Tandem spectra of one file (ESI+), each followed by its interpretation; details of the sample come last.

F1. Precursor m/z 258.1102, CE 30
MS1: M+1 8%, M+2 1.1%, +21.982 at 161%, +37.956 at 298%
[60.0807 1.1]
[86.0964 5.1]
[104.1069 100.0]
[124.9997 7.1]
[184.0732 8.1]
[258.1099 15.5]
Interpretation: Glycero-3-phosphocholine, C8H20NO6P, [M+H]+, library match (level 2). SMILES C[N+](C)(C)CCOP(=O)([O-])OCC(O)CO Isomers are not excluded. RT = 0.6 min.
Peak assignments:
- 60.0807 C3H10N+
- 86.0964 C5H12N+
- 104.1069 C5H14NO+
- 124.9997 C2H6O4P+
- 184.0732 C5H15NO4P+ loss of C3H6O2
- 258.1099 C8H21NO6P+ precursor

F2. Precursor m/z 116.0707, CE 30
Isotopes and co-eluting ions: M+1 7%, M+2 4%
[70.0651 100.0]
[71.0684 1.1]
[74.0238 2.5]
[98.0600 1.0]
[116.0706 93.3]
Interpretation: The ion is C5H10NO2+. Possibly formed in the source. (p = 1.00). RT = 0.7 min.
Peak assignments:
- 70.0651 C4H8N+ loss of CH2O2
- 116.0706 C5H10NO2+ precursor

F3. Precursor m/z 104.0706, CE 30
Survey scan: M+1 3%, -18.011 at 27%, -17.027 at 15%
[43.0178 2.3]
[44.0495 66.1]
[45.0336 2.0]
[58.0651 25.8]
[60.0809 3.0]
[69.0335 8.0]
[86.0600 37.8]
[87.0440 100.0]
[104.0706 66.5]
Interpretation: The ion is C4H10NO2+. (p = 1.00). RT = 0.7 min.
Peak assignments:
- 44.0495 C2H6N+ loss of C2H4O2
- 58.0651 C3H8N+ loss of CH2O2
- 69.0335 C4H5O+ loss of H2O + NH3
- 86.0600 C4H8NO+ loss of H2O
- 87.0440 C4H7O2+ loss of NH3
- 104.0706 C4H10NO2+ precursor

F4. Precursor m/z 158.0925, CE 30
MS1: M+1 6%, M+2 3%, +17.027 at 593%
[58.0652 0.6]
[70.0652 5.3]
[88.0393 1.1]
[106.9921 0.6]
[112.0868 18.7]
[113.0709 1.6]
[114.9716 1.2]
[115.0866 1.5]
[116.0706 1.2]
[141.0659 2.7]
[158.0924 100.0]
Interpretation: The ion is C6H12N3O2+. (p = 1.00). RT = 0.7 min.
Peak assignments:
- 70.0652 C4H8N+ loss of C2H4N2O2
- 88.0393 C3H6NO2+ loss of C3H6N2
- 112.0868 C5H10N3+ loss of CH2O2
- 113.0709 C5H9N2O+ loss of CH3NO
- 115.0866 C5H11N2O+ loss of HNCO
- 116.0706 C5H10NO2+ loss of CH2N2
- 141.0659 C6H9N2O2+ loss of NH3
- 158.0924 C6H12N3O2+ precursor

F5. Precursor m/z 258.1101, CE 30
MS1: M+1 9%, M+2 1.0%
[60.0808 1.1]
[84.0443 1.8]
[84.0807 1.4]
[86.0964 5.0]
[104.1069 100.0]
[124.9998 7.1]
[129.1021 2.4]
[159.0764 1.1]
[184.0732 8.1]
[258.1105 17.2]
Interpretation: [M+H]+, C8H20NO6P, C[N+](C)(C)CCOP(=O)([O-])OCC(O)CO, Glycero-3-phosphocholine [level 2]. RT = 0.8 min.
Peak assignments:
- 60.0808 C3H10N+
- 86.0964 C5H12N+
- 104.1069 C5H14NO+
- 124.9998 C2H6O4P+
- 184.0732 C5H15NO4P+ loss of C3H6O2
- 258.1105 C8H21NO6P+ precursor

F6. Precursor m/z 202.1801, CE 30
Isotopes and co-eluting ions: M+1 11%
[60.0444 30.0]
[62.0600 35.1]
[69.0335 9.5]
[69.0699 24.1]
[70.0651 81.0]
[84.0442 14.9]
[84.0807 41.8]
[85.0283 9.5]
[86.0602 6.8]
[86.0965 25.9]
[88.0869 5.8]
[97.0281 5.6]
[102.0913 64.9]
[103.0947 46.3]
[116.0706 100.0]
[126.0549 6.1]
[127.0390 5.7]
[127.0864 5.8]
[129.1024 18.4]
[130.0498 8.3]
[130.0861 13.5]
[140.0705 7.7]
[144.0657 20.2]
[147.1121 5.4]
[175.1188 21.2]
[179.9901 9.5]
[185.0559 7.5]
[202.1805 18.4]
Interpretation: The ion is C11H24NO2+. (p = 0.99). RT = 0.7 min.
Peak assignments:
- 60.0444 C2H6NO+
- 62.0600 C2H8NO+
- 69.0335 C4H5O+
- 69.0699 C5H9+
- 70.0651 C4H8N+
- 84.0442 C4H6NO+
- 84.0807 C5H10N+
- 85.0283 C4H5O2+
- 86.0602 C4H8NO+
- 86.0965 C5H12N+
- 102.0913 C5H12NO+
- 116.0706 C5H10NO2+ loss of C6H14
- 130.0861 C6H12NO2+ loss of C5H12
- 202.1805 C11H24NO2+ precursor

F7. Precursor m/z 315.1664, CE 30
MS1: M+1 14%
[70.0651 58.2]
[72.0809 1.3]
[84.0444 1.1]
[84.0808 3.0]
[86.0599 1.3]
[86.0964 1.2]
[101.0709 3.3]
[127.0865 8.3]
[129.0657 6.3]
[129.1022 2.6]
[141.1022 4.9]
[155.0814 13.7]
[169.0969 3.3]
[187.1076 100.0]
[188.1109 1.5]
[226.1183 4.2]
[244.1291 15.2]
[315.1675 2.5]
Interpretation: Likely formula C13H22N4O5 ([M+H]+, ion C13H23N4O5+). (p = 0.97). RT = 0.7 min.
Candidates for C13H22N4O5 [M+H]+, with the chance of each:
- CC(N)C(=O)NCC(=O)N1CCCC1C(=O)NC(C)C(=O)O (in silico), p=0.21
- other, p=0.79
Peak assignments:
- 70.0651 C4H8N+
- 127.0865 C6H11N2O+
- 129.0657 C5H9N2O2+
- 141.1022 C7H13N2O+
- 155.0814 C7H11N2O2+
- 187.1076 C8H15N2O3+
- 226.1183 C10H16N3O3+ loss of C3H7NO2
- 244.1291 C10H18N3O4+ loss of C3H5NO
- 315.1675 C13H23N4O5+ precursor

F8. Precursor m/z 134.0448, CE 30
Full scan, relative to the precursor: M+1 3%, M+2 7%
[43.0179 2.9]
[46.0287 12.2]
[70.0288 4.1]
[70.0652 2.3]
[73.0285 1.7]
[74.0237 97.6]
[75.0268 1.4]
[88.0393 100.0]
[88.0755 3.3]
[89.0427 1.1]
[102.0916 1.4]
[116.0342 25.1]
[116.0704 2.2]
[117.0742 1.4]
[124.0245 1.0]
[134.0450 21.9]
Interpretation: [M+H]+, C4H7NO4, NC(CC(=O)O)C(=O)O, Aspartic acid [level 2]. RT = 0.7 min.
Peak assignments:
- 43.0179 C2H3O+ loss of C2H5NO3
- 46.0287 CH4NO+ loss of C3H4O3
- 70.0288 C3H4NO+ loss of CH2O2 + H2O
- 73.0285 C3H5O2+ loss of CH3NO2
- 74.0237 C2H4NO2+ loss of C2H4O2
- 88.0393 C3H6NO2+ loss of CH2O2
- 116.0342 C4H6NO3+ loss of H2O
- 134.0450 C4H8NO4+ precursor

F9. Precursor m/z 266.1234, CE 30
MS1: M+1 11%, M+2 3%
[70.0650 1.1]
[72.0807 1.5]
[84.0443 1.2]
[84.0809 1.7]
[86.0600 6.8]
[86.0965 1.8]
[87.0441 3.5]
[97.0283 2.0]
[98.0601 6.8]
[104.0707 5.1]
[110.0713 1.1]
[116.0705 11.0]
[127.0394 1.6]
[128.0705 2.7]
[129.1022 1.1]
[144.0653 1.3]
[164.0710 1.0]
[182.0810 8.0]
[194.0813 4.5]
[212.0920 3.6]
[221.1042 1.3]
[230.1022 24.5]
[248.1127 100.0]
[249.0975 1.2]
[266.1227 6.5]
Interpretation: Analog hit: a known compound | O=CC(NCC(O)CO)C(O)C(O)C(O)CO | [M+H]+ | delta +12.0000 | +C. So [M+H]+ of C10H19NO7. Treat the relationship as a lead only. RT = 0.7 min.
Peak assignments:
- 84.0443 C4H6NO+
- 86.0600 C4H8NO+
- 97.0283 C5H5O2+
- 98.0601 C5H8NO+
- 104.0707 C4H10NO2+
- 116.0705 C5H10NO2+
- 127.0394 C6H7O3+
- 128.0705 C6H10NO2+
- 144.0653 C6H10NO3+
- 164.0710 C9H10NO2+
- 182.0810 C9H12NO3+ loss of CH8O4
- 194.0813 C10H12NO3+ loss of H8O4
- 212.0920 C10H14NO4+ loss of 3 H2O
- 230.1022 C10H16NO5+ loss of 2 H2O
- 248.1127 C10H18NO6+ loss of H2O
- 266.1227 C10H20NO7+ precursor

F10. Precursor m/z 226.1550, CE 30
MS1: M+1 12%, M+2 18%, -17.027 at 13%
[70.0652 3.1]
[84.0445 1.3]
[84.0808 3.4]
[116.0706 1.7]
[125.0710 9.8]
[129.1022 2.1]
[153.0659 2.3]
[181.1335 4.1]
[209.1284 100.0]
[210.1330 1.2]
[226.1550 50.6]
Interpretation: Likely formula C11H19N3O2 ([M+H]+, ion C11H20N3O2+). (p = 0.98). RT = 0.7 min.
Candidates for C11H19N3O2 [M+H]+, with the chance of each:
- NCCCCC1NC(=O)C2CCCN2C1=O, p=0.40
- other, p=0.60
Peak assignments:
- 125.0710 C6H9N2O+
- 181.1335 C10H17N2O+ loss of CH3NO
- 209.1284 C11H17N2O2+ loss of NH3
- 226.1550 C11H20N3O2+ precursor

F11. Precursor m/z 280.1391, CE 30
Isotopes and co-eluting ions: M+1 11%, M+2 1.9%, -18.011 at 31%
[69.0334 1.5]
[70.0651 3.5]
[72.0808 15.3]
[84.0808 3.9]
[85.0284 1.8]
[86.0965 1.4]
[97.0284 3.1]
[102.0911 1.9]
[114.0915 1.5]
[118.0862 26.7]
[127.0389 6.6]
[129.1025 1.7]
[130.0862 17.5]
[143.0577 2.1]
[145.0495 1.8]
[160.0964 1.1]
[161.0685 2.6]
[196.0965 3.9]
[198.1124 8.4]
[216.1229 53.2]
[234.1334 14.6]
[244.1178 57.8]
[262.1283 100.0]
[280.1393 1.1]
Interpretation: Level 3: related to the [M+H]+ ion of a known compound, CC(C)CC(NC(C=O)C(O)C(O)C(O)CO)C(=O)O, with -CH2 (-14.0157 Da). Likely C11H21NO7, observed as [M+H]+. Reads as one CH2 fewer (demethylated form or lower homolog). The link is tentative. RT = 0.7 min.
Peak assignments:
- 72.0808 C4H10N+
- 85.0284 C4H5O2+
- 86.0965 C5H12N+
- 97.0284 C5H5O2+
- 114.0915 C6H12NO+
- 118.0862 C5H12NO2+
- 127.0389 C6H7O3+
- 160.0964 C7H14NO3+
- 196.0965 C10H14NO3+ loss of CH8O4
- 198.1124 C10H16NO3+ loss of CH6O4
- 216.1229 C10H18NO4+ loss of CH2O2 + H2O
- 234.1334 C10H20NO5+ loss of CH2O2
- 244.1178 C11H18NO5+ loss of 2 H2O
- 262.1283 C11H20NO6+ loss of H2O
- 280.1393 C11H22NO7+ precursor

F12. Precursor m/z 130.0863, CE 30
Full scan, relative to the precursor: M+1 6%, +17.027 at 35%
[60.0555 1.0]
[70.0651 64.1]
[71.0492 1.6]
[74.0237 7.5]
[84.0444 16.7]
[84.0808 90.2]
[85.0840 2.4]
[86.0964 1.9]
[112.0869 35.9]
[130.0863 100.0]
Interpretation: The ion is C6H12NO2+. Possibly formed in the source. (p = 1.00). RT = 0.7 min.
Peak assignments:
- 70.0651 C4H8N+ loss of C2H4O2
- 74.0237 C2H4NO2+ loss of C4H8
- 84.0444 C4H6NO+ loss of C2H6O
- 84.0808 C5H10N+ loss of CH2O2
- 130.0863 C6H12NO2+ precursor

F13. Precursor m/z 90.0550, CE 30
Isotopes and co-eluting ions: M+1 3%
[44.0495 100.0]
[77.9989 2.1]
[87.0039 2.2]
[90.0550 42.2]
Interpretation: Likely formula C3H7NO2 ([M+H]+, ion C3H8NO2+). (p = 1.00). RT = 0.7 min.
Candidates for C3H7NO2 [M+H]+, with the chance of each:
- Alanine, CC(N)C(=O)O, p=0.14
- Sarcosine, CNCC(=O)O, p=0.12
- other, p=0.74
Peak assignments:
- 44.0495 C2H6N+ loss of CH2O2
- 90.0550 C3H8NO2+ precursor

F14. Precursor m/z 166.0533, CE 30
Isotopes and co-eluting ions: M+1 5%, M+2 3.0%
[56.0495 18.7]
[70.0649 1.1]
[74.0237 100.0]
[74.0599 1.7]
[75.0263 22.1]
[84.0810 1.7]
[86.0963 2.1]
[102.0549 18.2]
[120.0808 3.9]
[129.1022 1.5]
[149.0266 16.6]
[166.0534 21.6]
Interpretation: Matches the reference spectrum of Methionine sulfoxide. Formula C5H11NO3S, ion [M+H]+, structure O=S(C)CCC(N)C(=O)O. RT = 0.7 min.
Peak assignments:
- 56.0495 C3H6N+
- 74.0237 C2H4NO2+ loss of C3H8OS
- 74.0599 C3H8NO+ loss of C2H4O2S
- 102.0549 C4H8NO2+ (*CCC(N)C(=O)O)
- 149.0266 C5H9O3S+ loss of NH3
- 166.0534 C5H12NO3S+ precursor

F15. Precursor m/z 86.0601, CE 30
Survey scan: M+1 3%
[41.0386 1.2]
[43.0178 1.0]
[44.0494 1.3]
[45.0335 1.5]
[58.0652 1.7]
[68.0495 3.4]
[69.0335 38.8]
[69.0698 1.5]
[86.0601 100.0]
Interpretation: The ion is C4H8NO+. (p = 1.00). RT = 0.8 min.
Peak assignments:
- 58.0652 C3H8N+ loss of CO
- 68.0495 C4H6N+ loss of H2O
- 69.0335 C4H5O+ loss of NH3
- 86.0601 C4H8NO+ precursor

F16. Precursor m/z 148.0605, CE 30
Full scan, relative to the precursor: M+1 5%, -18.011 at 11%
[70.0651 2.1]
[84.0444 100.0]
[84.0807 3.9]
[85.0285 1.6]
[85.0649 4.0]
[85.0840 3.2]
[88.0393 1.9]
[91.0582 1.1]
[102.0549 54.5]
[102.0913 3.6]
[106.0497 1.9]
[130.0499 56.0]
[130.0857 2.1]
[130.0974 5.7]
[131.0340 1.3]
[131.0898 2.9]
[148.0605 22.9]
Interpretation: Neutral formula C5H9NO4 ([M+H]+); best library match glutamic acid, SMILES NC(CCC(=O)O)C(=O)O. No standard was run, so an isomer is possible. RT = 0.7 min.
Peak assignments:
- 84.0444 C4H6NO+ loss of CH2O2 + H2O
- 85.0285 C4H5O2+ loss of CH5NO2
- 102.0549 C4H8NO2+ loss of CH2O2
- 130.0499 C5H8NO3+ loss of H2O
- 131.0340 C5H7O4+ loss of NH3
- 148.0605 C5H10NO4+ precursor

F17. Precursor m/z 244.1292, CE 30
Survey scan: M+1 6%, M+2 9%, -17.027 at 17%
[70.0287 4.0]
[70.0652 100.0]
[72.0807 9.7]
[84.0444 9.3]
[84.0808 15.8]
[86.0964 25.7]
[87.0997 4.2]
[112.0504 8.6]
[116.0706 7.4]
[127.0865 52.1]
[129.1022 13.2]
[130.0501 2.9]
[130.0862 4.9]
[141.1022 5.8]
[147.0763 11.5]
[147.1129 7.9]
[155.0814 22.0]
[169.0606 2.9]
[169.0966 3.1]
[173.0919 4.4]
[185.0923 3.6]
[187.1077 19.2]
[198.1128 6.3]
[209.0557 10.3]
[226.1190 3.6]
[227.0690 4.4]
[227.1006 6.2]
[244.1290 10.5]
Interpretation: The ion is C10H18N3O4+. (p = 1.00). RT = 0.7 min.
Peak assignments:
- 70.0652 C4H8N+
- 72.0807 C4H10N+
- 84.0444 C4H6NO+
- 84.0808 C5H10N+
- 86.0964 C5H12N+
- 112.0504 C4H6N3O+
- 116.0706 C5H10NO2+
- 127.0865 C6H11N2O+
- 129.1022 C6H13N2O+
- 130.0862 C6H12NO2+
- 141.1022 C7H13N2O+
- 147.0763 C5H11N2O3+ loss of C5H7NO
- 147.1129 C6H15N2O2+ loss of C4H3NO2
- 155.0814 C7H11N2O2+ loss of C3H7NO2
- 173.0919 C7H13N2O3+ loss of C3H5NO
- 187.1077 C8H15N2O3+ loss of C2H3NO
- 244.1290 C10H18N3O4+ precursor

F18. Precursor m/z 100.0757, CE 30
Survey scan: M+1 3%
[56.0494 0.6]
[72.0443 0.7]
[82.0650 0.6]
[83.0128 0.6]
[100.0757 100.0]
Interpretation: The ion is C5H10NO+. (p = 1.00). RT = 0.7 min.
Peak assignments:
- 56.0494 C3H6N+ loss of C2H4O
- 72.0443 C3H6NO+ loss of C2H4
- 82.0650 C5H8N+ loss of H2O
- 100.0757 C5H10NO+ precursor

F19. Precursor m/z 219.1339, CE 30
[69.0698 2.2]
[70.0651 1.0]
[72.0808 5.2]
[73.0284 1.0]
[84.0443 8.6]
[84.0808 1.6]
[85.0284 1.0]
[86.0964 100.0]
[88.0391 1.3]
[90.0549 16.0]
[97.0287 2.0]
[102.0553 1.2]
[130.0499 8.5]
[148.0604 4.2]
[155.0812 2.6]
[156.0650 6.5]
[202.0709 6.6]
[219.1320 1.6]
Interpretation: Likely formula C9H18N2O4 ([M+H]+, ion C9H19N2O4+). (p = 0.97). RT = 0.8 min.
Candidates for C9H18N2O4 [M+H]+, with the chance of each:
- isoleucylserine, CCC(C)C(N)C(=O)NC(CO)C(=O)O, p=0.19
- other, p=0.81
Peak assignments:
- 72.0808 C4H10N+
- 84.0443 C4H6NO+
- 86.0964 C5H12N+
- 90.0549 C3H8NO2+
- 130.0499 C5H8NO3+ loss of C4H11NO
- 148.0604 C5H10NO4+ loss of C4H9N
- 156.0650 C7H10NO3+ loss of C2H9NO
- 219.1320 C9H19N2O4+ precursor

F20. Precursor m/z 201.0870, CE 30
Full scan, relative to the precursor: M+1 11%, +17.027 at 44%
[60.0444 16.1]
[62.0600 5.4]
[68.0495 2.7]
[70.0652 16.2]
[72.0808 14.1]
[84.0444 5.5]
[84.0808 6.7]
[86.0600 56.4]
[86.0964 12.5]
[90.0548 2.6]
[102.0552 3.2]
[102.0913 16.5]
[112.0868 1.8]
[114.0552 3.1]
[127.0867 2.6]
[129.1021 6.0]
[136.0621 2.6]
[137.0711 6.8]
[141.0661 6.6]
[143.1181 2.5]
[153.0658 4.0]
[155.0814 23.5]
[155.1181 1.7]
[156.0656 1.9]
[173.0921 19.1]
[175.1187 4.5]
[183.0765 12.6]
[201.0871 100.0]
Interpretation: Likely formula C8H12N2O4 ([M+H]+, ion C8H13N2O4+). (p = 0.85). RT = 0.7 min.
Candidates, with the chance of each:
- O=C1C(CO)N=C(O)C2CC(O)CN12 as [M+H]+, p=0.27
- 1-acetyl-3-(hydroxymethyl)-6-methylpiperazine-2,5-dione, CC(=O)N1C(=O)C(CO)NC(=O)C1C as [M+H]+, p=0.04
- Serinyl-Hydroxyproline, NC(CO)C(=O)N1CC(O)CC1C(=O)O as [M+H-H2O]+, p=0.04
- Hydroxyprolyl-Serine, O=C(O)C(CO)NC(=O)C1CC(O)CN1 as [M+H-H2O]+, p=0.03
- other, p=0.62
Peak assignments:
- 60.0444 C2H6NO+
- 62.0600 C2H8NO+
- 68.0495 C4H6N+
- 70.0652 C4H8N+
- 72.0808 C4H10N+
- 84.0444 C4H6NO+
- 84.0808 C5H10N+
- 86.0600 C4H8NO+
- 86.0964 C5H12N+
- 90.0548 C3H8NO2+
- 102.0552 C4H8NO2+ loss of C4H5NO2
- 102.0913 C5H12NO+ loss of C3HNO3
- 114.0552 C5H8NO2+ loss of C3H5NO2
- 127.0867 C6H11N2O+ loss of C2H2O3
- 129.1021 C6H13N2O+ loss of C2O3
- 137.0711 C7H9N2O+ loss of CH2O2 + H2O
- 141.0661 C6H9N2O2+ loss of C2H4O2
- 153.0658 C7H9N2O2+ loss of CH4O2
- 155.0814 C7H11N2O2+ loss of CH2O2
- 173.0921 C7H13N2O3+ loss of CO
- 183.0765 C8H11N2O3+ loss of H2O
- 201.0871 C8H13N2O4+ precursor

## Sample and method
Sample origin: Lacticaseibacillus casei
Instrument: Thermo Orbitrap Exploris 120
Treatment: hydrogen peroxide oxidative stress
Medium: MRS
Dose: 1.5 mM
Genotype: evolved strain
Material: bacterial cells
Method: positive ion mode, reversed phase
Time: 2 hours
Project: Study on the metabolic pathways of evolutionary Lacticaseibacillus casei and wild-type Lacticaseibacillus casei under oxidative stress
